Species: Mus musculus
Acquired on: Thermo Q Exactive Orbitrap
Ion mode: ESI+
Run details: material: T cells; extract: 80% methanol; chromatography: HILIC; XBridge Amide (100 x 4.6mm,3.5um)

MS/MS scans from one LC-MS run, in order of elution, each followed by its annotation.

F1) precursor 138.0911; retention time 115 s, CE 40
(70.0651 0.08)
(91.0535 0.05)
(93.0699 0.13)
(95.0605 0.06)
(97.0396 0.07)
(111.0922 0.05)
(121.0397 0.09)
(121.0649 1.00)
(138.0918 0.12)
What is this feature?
Ion formula C8H12NO+; adduct and structure open. Class: Benzene and substituted derivatives.
Peaks: 70.0651 C4H8N+ (loss of C4H4O); 91.0535 C7H7+ (loss of CH5NO); 93.0699 C7H9+ (loss of CH3NO); 121.0649 C8H9O+ (loss of NH3); 138.0918 precursor

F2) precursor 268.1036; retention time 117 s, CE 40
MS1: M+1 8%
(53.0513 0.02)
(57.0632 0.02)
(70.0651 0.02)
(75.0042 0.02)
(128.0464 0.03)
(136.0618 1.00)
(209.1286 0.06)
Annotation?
Tentative composition C10H14N5O4+.
Peaks: 136.0618 C5H6N5+
Structure candidates for C10H13N5O4 [M+H]+, most likely first: 2-(hydroxymethyl)-5-(2-imino-1H-purin-9-yl)oxolane-3,4-diol, N=c1nc2c(c[nH]1)ncn2C1OC(CO)C(O)C1O, p=12%; Adenosine, Nc1ncnc2c1ncn2C1OC(CO)C(O)C1O, p=6%; something else, p=82%

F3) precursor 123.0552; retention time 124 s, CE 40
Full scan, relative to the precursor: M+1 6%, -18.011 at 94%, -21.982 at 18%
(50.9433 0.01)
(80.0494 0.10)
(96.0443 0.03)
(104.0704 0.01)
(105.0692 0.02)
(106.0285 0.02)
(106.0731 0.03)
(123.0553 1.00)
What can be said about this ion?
Best structure, with high confidence: Nicotinamide, NC(=O)c1cccnc1 (C6H6N2O, [M+H]+). Class: Pyridines and derivatives.
Peaks: 80.0494 C5H6N+ (loss of HNCO); 96.0443 C5H6NO+ (loss of HCN); 106.0285 C6H4NO+ (loss of NH3); 123.0553 precursor
Structure candidates for C6H6N2O [M+H]+, most likely first: Nicotinamide, NC(=O)c1cccnc1, p=93%; something else, p=7%
